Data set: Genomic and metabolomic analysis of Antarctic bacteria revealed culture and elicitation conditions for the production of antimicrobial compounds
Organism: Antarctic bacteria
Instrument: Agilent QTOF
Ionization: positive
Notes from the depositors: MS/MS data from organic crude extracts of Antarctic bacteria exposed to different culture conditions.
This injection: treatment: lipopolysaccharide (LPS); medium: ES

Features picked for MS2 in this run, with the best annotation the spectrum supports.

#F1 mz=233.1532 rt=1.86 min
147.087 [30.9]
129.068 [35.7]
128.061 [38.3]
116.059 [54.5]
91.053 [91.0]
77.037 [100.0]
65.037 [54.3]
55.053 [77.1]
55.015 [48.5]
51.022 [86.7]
Likely formula C15H20O2 ([M+H]+, ion C15H21O2+).

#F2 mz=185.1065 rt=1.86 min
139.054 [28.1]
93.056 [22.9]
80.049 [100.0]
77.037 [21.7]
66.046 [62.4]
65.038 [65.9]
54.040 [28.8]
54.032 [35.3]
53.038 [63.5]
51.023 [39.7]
Fragment formulas: 80.049 C5H6N+, 65.038 C5H5+. Likely formula C12H12N2 ([M+H]+, ion C12H13N2+).

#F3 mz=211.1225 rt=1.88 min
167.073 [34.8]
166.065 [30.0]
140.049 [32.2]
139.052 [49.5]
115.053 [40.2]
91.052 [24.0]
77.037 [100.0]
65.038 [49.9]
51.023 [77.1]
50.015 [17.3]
Assigned ions: 115.053 C9H7+, 77.037 C6H5+, 65.038 C5H5+, 51.023 C4H3+. Likely formula C14H14N2 ([M+H]+, ion C14H15N2+).
Possible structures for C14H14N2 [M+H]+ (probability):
- 7% N,N-diphenylaziridin-1-amine, c1ccc(N(c2ccccc2)N2CC2)cc1
- 5% 2-ethenyl-1,1-diphenylhydrazine, C=CNN(c1ccccc1)c1ccccc1
- 88% not listed

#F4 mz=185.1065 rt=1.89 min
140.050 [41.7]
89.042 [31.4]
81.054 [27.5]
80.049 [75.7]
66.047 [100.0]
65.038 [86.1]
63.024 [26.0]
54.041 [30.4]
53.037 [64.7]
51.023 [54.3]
Likely formula C12H12N2 ([M+H]+, ion C12H13N2+).

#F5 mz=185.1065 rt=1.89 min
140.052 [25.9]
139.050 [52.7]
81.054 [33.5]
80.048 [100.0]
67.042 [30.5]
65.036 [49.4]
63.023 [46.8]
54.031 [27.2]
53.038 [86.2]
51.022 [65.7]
Likely formula C12H12N2 ([M+H]+, ion C12H13N2+).

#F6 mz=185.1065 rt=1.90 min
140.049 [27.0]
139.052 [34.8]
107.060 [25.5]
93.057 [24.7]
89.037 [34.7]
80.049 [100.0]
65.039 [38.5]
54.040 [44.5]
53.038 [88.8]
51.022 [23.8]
Likely formula C12H12N2 ([M+H]+, ion C12H13N2+).

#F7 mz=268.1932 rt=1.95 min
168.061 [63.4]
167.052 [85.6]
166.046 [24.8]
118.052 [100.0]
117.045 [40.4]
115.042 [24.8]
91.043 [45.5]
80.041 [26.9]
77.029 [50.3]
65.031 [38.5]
Unknown.

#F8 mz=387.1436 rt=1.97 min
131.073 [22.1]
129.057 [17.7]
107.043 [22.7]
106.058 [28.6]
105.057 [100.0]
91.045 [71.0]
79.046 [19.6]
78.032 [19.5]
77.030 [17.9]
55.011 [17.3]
Peaks explained: 131.073 C4H8FN4+, 129.057 C4H6FN4+, 78.032 C5H4N+. C20H21F2N4S+ fits the precursor and fragments; [M+H]+ of C20H20F2N4S. Structure not assigned.

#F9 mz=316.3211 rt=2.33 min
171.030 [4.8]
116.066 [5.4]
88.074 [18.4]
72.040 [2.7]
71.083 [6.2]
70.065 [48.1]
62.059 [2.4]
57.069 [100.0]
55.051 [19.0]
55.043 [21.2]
Composition C19H42NO2+; not identified further.
Possible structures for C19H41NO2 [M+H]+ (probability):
- 26% 2-[2-hydroxyethyl(pentadecyl)amino]ethanol, CCCCCCCCCCCCCCCN(CCO)CCO
- 74% not listed

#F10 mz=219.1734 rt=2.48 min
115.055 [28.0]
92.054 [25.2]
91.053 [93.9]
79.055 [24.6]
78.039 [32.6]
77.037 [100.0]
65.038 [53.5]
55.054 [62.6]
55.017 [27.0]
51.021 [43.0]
Peaks explained: 91.053 C7H7+, 77.037 C6H5+, 65.038 C5H5+, 55.054 C4H7+. Likely formula C15H22O ([M+H]+, ion C15H23O+).

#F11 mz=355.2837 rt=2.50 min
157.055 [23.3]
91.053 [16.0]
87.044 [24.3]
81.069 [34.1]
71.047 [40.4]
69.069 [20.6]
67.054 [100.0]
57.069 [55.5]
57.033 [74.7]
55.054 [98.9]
Composition C21H39O4+; not identified further.

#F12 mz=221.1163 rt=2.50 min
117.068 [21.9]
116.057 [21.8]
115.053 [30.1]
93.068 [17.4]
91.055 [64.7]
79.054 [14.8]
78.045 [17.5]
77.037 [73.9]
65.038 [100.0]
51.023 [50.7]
Likely formula C13H16O3 ([M+H]+, ion C13H17O3+).

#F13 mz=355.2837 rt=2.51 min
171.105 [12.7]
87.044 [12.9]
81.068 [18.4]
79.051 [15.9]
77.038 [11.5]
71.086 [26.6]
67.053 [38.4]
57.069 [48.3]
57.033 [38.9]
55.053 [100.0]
Fragments: 87.044 C4H7O2+, 71.086 C5H11+, 67.053 C5H7+, 57.069 C4H9+, 57.033 C3H5O+, 55.053 C4H7+. Composition C21H39O4+; not identified further.

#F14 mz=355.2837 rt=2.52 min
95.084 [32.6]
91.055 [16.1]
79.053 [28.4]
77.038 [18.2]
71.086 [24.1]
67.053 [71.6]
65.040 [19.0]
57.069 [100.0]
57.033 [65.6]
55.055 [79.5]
Composition C21H39O4+; not identified further.

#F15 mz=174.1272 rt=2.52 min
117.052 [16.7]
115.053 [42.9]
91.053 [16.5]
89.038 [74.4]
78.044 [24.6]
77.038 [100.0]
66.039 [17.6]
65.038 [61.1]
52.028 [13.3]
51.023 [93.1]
Peaks explained: 89.038 C7H5+, 77.038 C6H5+, 65.038 C5H5+, 51.023 C4H3+. Composition C12H16N+; not identified further.

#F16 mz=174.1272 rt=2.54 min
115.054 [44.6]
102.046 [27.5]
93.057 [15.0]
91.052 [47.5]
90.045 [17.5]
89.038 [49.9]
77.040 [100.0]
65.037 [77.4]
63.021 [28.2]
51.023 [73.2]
Composition C12H16N+; not identified further.

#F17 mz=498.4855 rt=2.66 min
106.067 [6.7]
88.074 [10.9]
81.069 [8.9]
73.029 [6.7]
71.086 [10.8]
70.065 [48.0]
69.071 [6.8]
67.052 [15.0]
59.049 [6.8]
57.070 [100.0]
Peaks explained: 71.086 C5H11+, 57.070 C4H9+. Composition C31H64NO3+; not identified further.

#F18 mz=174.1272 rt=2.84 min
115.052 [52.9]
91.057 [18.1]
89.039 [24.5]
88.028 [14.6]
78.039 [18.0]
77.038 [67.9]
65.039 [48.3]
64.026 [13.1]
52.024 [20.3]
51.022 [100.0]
Fragment formulas: 89.039 C7H5+, 77.038 C6H5+, 65.039 C5H5+, 51.022 C4H3+. Composition C12H16N+; not identified further.

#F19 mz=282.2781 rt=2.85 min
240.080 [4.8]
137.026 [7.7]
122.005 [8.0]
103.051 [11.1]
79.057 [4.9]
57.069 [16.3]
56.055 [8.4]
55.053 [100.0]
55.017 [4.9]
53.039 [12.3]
Composition C18H36NO+; not identified further. May be an in-source fragment.

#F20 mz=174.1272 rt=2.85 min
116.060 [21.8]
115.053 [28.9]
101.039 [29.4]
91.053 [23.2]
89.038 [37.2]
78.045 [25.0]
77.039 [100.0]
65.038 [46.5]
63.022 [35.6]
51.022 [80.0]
Composition C12H16N+; not identified further.
